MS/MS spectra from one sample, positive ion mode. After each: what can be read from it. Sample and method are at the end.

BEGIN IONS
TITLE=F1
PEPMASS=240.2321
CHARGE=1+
57.071 1 C4H9+
58.066 1 C3H8N+
71.086 1 C5H11+
83.086 1 C6H11+
95.086 1 C7H11+
109.101 1 C8H13+
183.174 3 C12H23O+ (loss of C3H7N)
240.232 100 C15H30NO+ precursor
END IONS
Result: The ion is C15H30NO+. Confidence 1.00. Elutes at 455 s.

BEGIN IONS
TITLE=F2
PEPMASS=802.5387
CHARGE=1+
86.097 7 C5H12N+
184.073 100 C5H15NO4P+
END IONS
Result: [M+H]+ of PC 38:8, C46H76NO8P (rule-based lipid annotation). Elutes at 457 s.

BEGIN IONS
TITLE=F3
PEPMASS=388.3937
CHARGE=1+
58.066 6 C3H8N+
61.009 1
88.978 1
89.060 1
91.055 21 C7H7+
216.104 4
263.055 1
296.331 19 C20H42N+ (loss of C7H8)
388.394 100 C27H50N+ precursor
END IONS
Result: [M]+ of C27H50N: N-Benzyldimethylstearyl ammonium, CCCCCCCCCCCCCCCCCC[N+](C)(C)Cc1ccccc1, or an isomer much like it. Class: Benzene and substituted derivatives. Confidence 0.95. Elutes at 459 s.
Candidates for C27H50N [M]+, with the chance of each: 0.95 N-Benzyldimethylstearyl ammonium, CCCCCCCCCCCCCCCCCC[N+](C)(C)Cc1ccccc1 | 0.05 something else

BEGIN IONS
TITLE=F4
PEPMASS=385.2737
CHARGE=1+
57.034 28 C3H5O+
67.055 95 C5H7+
69.071 25 C5H9+
79.055 90 C6H7+
81.071 73 C6H9+
91.055 76 C7H7+
93.070 100 C7H9+
95.086 66 C7H11+
105.070 57 C8H9+
107.086 42 C8H11+
117.070 38 C9H9+
119.086 51 C9H11+
121.101 32 C9H13+
131.085 49 C10H11+
133.102 35 C10H13+
145.101 34 C11H13+
214.951 79
324.326 40
END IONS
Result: The ion is C25H37O3+. Confidence 0.99. Elutes at 462 s.

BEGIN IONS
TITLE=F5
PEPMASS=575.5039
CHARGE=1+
55.055 20 C4H7+
57.071 61 C4H9+
67.055 57 C5H7+
69.071 38 C5H9+
71.086 46 C5H11+
81.070 92 C6H9+
83.086 48 C6H11+
85.102 37 C6H13+
93.071 18 C7H9+
95.086 100 C7H11+
97.101 32 C7H13+
107.086 19 C8H11+
109.101 49 C8H13+
121.101 22 C9H13+
123.117 29 C9H15+
135.117 17 C10H15+
320.255 30
321.259 32
END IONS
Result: The ion is C37H67O4+. Class: Glycerolipids. Confidence 1.00. Elutes at 462 s.

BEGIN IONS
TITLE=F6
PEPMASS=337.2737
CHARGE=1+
55.055 30 C4H7+
57.034 21 C3H5O+
57.071 13 C4H9+
67.055 51 C5H7+
69.071 39 C5H9+
81.070 61 C6H9+
83.086 24 C6H11+
93.070 15 C7H9+
95.086 57 C7H11+
97.102 23 C7H13+
107.086 14 C8H11+
109.102 30 C8H13+
121.102 15 C9H13+
123.117 18 C9H15+
133.101 13 C10H13+
214.804 22
214.831 19
337.277 100 C21H37O3+ precursor
END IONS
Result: The ion is C21H37O3+. Confidence 1.00. Elutes at 463 s.

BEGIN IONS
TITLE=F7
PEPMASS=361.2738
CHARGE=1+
55.055 32 C4H7+
57.034 33 C3H5O+
67.055 87 C5H7+
69.070 40 C5H9+
79.055 53 C6H7+
81.070 100 C6H9+
91.055 93 C7H7+
93.070 74 C7H9+
95.086 58 C7H11+
105.070 34 C8H9+
107.086 46 C8H11+
109.101 33 C8H13+
119.086 76 C9H11+
121.101 44 C9H13+
129.055 41 C6H9O3+
133.101 42 C10H13+
203.180 39 C15H23+
361.274 75 C23H37O3+ precursor
END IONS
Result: The ion is C23H37O3+. Confidence 1.00. Elutes at 463 s.

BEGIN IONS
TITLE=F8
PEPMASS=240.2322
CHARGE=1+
57.071 1 C4H9+
58.066 1 C3H8N+
71.086 1 C5H11+
83.086 1 C6H11+
85.101 1 C6H13+
95.086 1 C7H11+
109.101 1 C8H13+
183.174 3 C12H23O+ (loss of C3H7N)
240.232 100 C15H30NO+ precursor
END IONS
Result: The ion is C15H30NO+. Confidence 1.00. Elutes at 466 s.
Candidates, with the chance of each: 0.15 Lauric isopropanolamide, CCCCCCCCCCCC(=O)NCC(C)O as [M+H-H2O]+ | 0.04 N-cyclopropyldodecanamide, CCCCCCCCCCCC(=O)NC1CC1 as [M+H]+ | 0.04 N-(3-hydroxypropyl)dodecanamide, CCCCCCCCCCCC(=O)NCCCO as [M+H-H2O]+ | 0.77 something else

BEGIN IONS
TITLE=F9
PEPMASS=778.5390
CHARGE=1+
86.097 7 C5H12N+
184.073 100 C5H15NO4P+
END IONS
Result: Level 3: PC 36:6 | C44H76NO8P | [M+H]+. Elutes at 468 s.

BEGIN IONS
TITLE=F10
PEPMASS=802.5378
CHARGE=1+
86.097 8 C5H12N+
184.073 100
END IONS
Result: The ion is C44H78NNaO8P+. This ion alone may not settle the call. Confidence 0.93. Elutes at 469 s.

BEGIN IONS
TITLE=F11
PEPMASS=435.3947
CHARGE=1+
109.101 7 C8H13+
140.107 5 C8H14NO+
154.123 100 C9H16NO+
157.133 6 C8H17N2O+
171.149 78 C9H19N2O+
END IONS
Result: The ion is C27H51N2O2+. Confidence 1.00. Elutes at 469 s.

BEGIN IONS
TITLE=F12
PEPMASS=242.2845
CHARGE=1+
142.159 3 C9H20N+
184.206 1 C12H26N+ (loss of C4H10)
186.222 2 C12H28N+ (loss of C4H8)
214.947 1
242.284 100 C16H36N+ precursor
END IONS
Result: [M]+ of C16H36N: Tetrabutylammonium, CCCC[N+](CCCC)(CCCC)CCCC, or an isomer much like it. Confidence 0.93. Elutes at 472 s.
Candidates for C16H36N [M]+, with the chance of each: 0.45 Tetrabutylammonium, CCCC[N+](CCCC)(CCCC)CCCC | 0.55 something else

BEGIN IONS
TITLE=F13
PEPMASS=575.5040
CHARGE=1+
55.055 22 C4H7+
57.071 58 C4H9+
67.055 63 C5H7+
69.071 37 C5H9+
71.086 48 C5H11+
81.070 93 C6H9+
83.086 46 C6H11+
85.102 35 C6H13+
93.070 16 C7H9+
95.086 100 C7H11+
97.101 27 C7H13+
107.086 18 C8H11+
109.101 49 C8H13+
121.102 25 C9H13+
123.117 36 C9H15+
215.051 45
320.255 27
321.260 26
END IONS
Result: The ion is C37H67O4+. Class: Glycerolipids. Confidence 1.00. Elutes at 473 s.

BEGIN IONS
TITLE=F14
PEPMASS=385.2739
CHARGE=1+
67.055 92 C5H7+
69.070 23 C5H9+
79.055 96 C6H7+
81.070 62 C6H9+
91.055 99 C7H7+
93.070 100 C7H9+
95.049 20 C6H7O+
95.086 67 C7H11+
105.070 59 C8H9+
107.086 43 C8H11+
117.070 33 C9H9+
119.086 51 C9H11+
131.085 35 C10H11+
133.101 34 C10H13+
143.086 20 C11H11+
145.101 33 C11H13+
216.133 46
324.325 49
END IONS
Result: The ion is C25H37O3+. Confidence 0.99. Elutes at 473 s.

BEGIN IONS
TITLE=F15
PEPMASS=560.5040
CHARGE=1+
67.055 48 C5H7+
81.070 99 C6H9+
83.086 43 C6H11+
93.070 33 C7H9+
95.086 100 C7H11+
109.101 72 C8H13+
119.086 32 C9H11+
121.101 44 C9H13+
123.117 35 C9H15+
135.117 53 C10H15+
149.133 53 C11H17+
161.133 36 C12H17+
163.148 41 C12H19+
214.970 100
214.996 38
245.225 33
261.221 52
263.237 43
END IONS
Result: The ion is C36H66NO3+. Confidence 0.94. Elutes at 476 s.
Candidates for C36H62O3 [M+NH4]+, with the chance of each: 0.19 CCC=CCC=CCC=CCCCCCCCC(=O)OC(=O)CCCCCCCC=CCCCCCCCC | 0.81 something else

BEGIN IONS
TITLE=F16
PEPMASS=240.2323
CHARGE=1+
57.071 1 C4H9+
58.066 1 C3H8N+
71.086 1 C5H11+
85.102 1 C6H13+
95.086 1 C7H11+
109.101 1 C8H13+
183.175 3 C12H23O+ (loss of C3H7N)
240.232 100 C15H30NO+ precursor
END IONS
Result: The ion is C15H30NO+. Confidence 1.00. Elutes at 477 s.

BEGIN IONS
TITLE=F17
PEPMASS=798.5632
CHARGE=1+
86.097 7 C5H12N+
184.074 100 C5H15NO4P+
END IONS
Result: [M+H]+ of PC 36:4;O, C44H80NO9P. Confidence 0.97. Elutes at 478 s.

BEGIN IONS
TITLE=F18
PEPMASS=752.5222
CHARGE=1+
60.982 4
86.097 9 C5H12N+
184.074 100 C5H15NO4P+
457.377 10
471.357 19
END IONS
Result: [M+H]+ of PC 34:5, C42H74NO8P. Confidence 0.96. Elutes at 478 s.

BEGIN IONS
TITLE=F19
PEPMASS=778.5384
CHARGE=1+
86.097 7 C5H12N+
184.073 100 C5H15NO4P+
END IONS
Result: C44H77NO8P+; most likely C44H76NO8P as [M+H]+. No structure assigned. Class: Glycerophospholipids. Confidence 0.97. Elutes at 479 s.

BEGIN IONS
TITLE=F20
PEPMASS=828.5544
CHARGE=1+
86.097 8 C5H12N+
184.073 100 C5H15NO4P+
END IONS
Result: [M+H]+ of PC 40:9, C48H78NO8P (rule-based lipid annotation). Sum composition; the individual chains are not resolved. Elutes at 479 s.

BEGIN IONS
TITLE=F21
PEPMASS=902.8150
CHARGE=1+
69.071 28 C5H9+
81.070 28 C6H9+
83.086 21 C6H11+
89.060 41
95.086 30 C7H11+
109.101 17 C8H13+
133.086 22
135.118 15 C10H15+
149.133 16 C11H17+
171.138 15
302.206 30
314.100 16
413.176 15
590.390 16
603.534 100
704.068 18
718.709 16 C47H92NO3+
815.440 20
END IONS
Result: Level 3: TG 54:3 | C57H104O6 | [M+NH4]+. Elutes at 480 s.

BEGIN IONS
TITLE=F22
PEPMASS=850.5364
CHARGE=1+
60.981 6
67.055 4 C5H7+
81.071 5 C6H9+
86.097 33 C5H12N+
91.055 4 C7H7+
93.070 5 C7H9+
95.086 5 C7H11+
102.128 4 C6H16N+
146.982 50 C2H5NaO4P+
184.074 71
551.502 4 C33H68NaO4+
577.525 6
645.487 11
667.471 100
791.461 12
END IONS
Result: C48H78NNaO8P+; most likely C48H78NO8P as [M+Na]+. No structure assigned. Class: Glycerophospholipids. Confidence 0.96. Elutes at 482 s.

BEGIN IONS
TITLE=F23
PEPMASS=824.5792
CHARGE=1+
86.097 12 C5H12N+
146.982 5
184.073 100 C5H15NO4P+
641.454 5 C36H66O7P+
641.503 5
END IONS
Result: [M+H]+ of PC 38:5;O, C46H82NO9P. Confidence 0.93. Elutes at 485 s.

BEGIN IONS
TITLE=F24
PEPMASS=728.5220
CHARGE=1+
86.097 7 C5H12N+
89.060 5
184.073 100 C5H15NO4P+
214.874 11
END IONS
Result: Lipid: PC 32:3 (C40H74NO8P, [M+H]+). Elutes at 488 s.

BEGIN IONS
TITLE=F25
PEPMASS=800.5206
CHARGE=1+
86.097 14 C5H12N+
146.982 14 C2H5NaO4P+
184.073 100
617.453 19
END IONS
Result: The ion is C44H76NNaO8P+. Class: Glycerophospholipids. Confidence 0.98. Elutes at 489 s.

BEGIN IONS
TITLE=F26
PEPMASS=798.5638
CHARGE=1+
86.097 7 C5H12N+
184.073 100 C5H15NO4P+
END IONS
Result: [M+H]+ of PC 36:4;O, C44H80NO9P. Confidence 0.98. Elutes at 489 s.

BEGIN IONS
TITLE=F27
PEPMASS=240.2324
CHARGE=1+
57.071 1 C4H9+
58.066 1 C3H8N+
71.086 1 C5H11+
83.086 1 C6H11+
85.102 1 C6H13+
95.086 1 C7H11+
109.102 1 C8H13+
183.175 3 C12H23O+ (loss of C3H7N)
240.232 100 C15H30NO+ precursor
END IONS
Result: The ion is C15H30NO+. Confidence 1.00. Elutes at 491 s.

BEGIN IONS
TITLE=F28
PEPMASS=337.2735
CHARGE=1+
55.055 22 C4H7+
57.034 17 C3H5O+
67.055 39 C5H7+
69.071 39 C5H9+
79.055 8 C6H7+
81.070 54 C6H9+
83.086 25 C6H11+
91.055 8 C7H7+
93.070 13 C7H9+
95.086 50 C7H11+
97.102 14 C7H13+
105.071 8 C8H9+
107.086 11 C8H11+
109.101 25 C8H13+
121.101 11 C9H13+
123.117 15 C9H15+
133.102 10 C10H13+
337.276 100 C21H37O3+ precursor
END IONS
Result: The ion is C21H37O3+. Confidence 1.00. Elutes at 493 s.

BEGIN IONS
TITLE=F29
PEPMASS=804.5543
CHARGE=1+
86.097 7 C5H12N+
184.073 100 C5H15NO4P+
185.076 4
END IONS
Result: phosphatidylcholine; PC 38:7; C46H78NO8P; [M+H]+. Elutes at 494 s.

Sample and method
Sample origin: Mus musculus
Instrument: Thermo Q Exactive HF-X Orbitrap
Strain: C57BL/6J
Extract: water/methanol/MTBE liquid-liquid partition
Material: liver
Method: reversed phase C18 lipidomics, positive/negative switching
Genotype: p53 K316P mutant
Sample metadata: experimental factor(s): p53 K316P m/m
Title: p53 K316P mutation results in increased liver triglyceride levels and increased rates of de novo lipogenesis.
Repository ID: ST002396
